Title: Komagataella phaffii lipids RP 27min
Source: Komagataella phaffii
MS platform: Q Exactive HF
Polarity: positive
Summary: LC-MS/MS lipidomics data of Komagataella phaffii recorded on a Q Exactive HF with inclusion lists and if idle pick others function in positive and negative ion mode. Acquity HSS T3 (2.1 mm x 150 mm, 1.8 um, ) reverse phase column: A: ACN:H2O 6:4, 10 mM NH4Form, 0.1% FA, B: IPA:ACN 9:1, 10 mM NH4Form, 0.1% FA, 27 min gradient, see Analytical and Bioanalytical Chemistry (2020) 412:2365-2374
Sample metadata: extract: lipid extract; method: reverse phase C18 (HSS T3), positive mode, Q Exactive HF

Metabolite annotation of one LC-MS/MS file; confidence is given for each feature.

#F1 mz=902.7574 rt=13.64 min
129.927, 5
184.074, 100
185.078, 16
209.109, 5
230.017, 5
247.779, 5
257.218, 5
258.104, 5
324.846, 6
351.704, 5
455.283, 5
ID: Lipid: PC 44:0 (C52H104NO8P, [M+H]+).

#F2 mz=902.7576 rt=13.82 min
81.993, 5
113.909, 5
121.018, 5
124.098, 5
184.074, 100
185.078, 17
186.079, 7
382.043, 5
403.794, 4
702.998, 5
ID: Lipid: PC 44:0 (C52H104NO8P, [M+H]+). Sum composition; the individual chains are not resolved.

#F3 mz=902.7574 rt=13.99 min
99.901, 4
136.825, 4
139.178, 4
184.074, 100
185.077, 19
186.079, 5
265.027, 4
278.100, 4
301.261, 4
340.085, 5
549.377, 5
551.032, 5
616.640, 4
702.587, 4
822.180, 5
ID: PC 44:0, C52H104NO8P, [M+H]+; phosphatidylcholine by its class-specific fragments. Only the total of carbons and double bonds is known.

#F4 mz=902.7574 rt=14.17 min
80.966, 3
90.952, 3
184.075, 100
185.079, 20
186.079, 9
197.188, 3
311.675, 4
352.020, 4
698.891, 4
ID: phosphatidylcholine; PC 44:0; C52H104NO8P; [M+H]+. Sum composition; the individual chains are not resolved.

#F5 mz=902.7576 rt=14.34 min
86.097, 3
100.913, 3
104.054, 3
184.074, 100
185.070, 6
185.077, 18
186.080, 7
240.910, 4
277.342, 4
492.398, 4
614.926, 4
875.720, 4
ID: phosphatidylcholine; PC 44:0; C52H104NO8P; [M+H]+. Only the total of carbons and double bonds is known.

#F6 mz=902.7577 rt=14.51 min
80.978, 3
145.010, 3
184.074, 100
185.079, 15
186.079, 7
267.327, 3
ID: Fragments are those of a phosphatidylcholine. Mass fits PC 44:0, C52H104NO8P, as [M+H]+. Sum composition; the individual chains are not resolved.

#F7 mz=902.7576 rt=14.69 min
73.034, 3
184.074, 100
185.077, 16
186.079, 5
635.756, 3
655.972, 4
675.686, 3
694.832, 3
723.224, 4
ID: PC 44:0, C52H104NO8P, [M+H]+; phosphatidylcholine by its class-specific fragments.

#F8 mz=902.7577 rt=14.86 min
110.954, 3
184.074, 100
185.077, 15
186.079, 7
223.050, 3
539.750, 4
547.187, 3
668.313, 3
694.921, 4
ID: Lipid: PC 44:0 (C52H104NO8P, [M+H]+). Sum composition; the individual chains are not resolved.

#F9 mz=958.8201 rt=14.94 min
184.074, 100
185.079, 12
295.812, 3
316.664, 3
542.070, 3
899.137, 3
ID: No annotation.

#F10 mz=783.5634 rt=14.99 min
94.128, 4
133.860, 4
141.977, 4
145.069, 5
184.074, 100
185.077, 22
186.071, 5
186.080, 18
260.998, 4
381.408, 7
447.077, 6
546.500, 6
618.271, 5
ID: No confident match or formula.

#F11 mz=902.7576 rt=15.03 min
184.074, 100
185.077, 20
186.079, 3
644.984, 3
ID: PC 44:0, C52H104NO8P, [M+H]+; phosphatidylcholine by its class-specific fragments. Sum composition; the individual chains are not resolved.

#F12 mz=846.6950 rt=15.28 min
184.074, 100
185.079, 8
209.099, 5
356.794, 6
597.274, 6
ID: PC 40:0, C48H96NO8P, [M+H]+; phosphatidylcholine by its class-specific fragments. Sum composition; the individual chains are not resolved.

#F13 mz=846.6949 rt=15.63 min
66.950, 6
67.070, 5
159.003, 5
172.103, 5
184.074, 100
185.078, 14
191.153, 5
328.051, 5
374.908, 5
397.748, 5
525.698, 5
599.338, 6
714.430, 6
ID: phosphatidylcholine; PC 40:0; C48H96NO8P; [M+H]+.

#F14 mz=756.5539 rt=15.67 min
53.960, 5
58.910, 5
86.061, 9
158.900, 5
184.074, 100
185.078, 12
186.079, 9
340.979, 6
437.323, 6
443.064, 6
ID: Assigned ions: 437.323 C26H46O3P+, 86.061 C4H8NO+. Level 3: PC 34:3 | C42H78NO8P | [M+H]+. Only the total of carbons and double bonds is known.

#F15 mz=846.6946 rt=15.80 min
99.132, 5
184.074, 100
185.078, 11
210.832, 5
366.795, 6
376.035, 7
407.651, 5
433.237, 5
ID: [M+H]+ of PC 40:0, C48H96NO8P (rule-based lipid annotation). Only the total of carbons and double bonds is known.

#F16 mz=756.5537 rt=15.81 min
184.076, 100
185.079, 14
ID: Fragments are those of a phosphatidylcholine. Mass fits PC 34:3, C42H78NO8P, as [M+H]+.

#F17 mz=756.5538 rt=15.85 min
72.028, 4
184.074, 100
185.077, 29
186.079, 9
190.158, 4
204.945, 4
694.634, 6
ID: phosphatidylcholine; PC 34:3; C42H78NO8P; [M+H]+.

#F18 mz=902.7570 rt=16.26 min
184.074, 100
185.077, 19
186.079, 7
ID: PC 44:0, C52H104NO8P, [M+H]+; phosphatidylcholine by its class-specific fragments. Only the total of carbons and double bonds is known.

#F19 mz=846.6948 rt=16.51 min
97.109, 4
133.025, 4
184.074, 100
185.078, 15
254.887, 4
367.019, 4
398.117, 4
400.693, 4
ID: PC 40:0, C48H96NO8P, [M+H]+; phosphatidylcholine by its class-specific fragments.

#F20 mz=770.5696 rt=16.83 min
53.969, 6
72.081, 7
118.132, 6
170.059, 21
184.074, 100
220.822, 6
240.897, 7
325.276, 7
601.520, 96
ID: Precursor ion composition C43H81NO8P+; no structure assigned.

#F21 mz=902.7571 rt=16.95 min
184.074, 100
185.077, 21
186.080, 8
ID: Lipid: PC 44:0 (C52H104NO8P, [M+H]+).

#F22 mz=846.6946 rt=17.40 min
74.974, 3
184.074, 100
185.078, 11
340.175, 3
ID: PC 40:0, C48H96NO8P, [M+H]+; phosphatidylcholine by its class-specific fragments.

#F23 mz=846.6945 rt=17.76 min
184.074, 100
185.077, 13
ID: phosphatidylcholine; PC 40:0; C48H96NO8P; [M+H]+.

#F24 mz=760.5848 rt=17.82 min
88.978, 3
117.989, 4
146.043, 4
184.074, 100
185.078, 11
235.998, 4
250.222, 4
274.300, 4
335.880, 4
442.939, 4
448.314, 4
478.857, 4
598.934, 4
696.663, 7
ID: Fragments are those of a phosphatidylcholine. Mass fits PC 34:1, C42H82NO8P, as [M+H]+.

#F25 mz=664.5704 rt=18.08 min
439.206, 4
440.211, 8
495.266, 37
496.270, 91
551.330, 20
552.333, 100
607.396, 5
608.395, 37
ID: Unassigned.
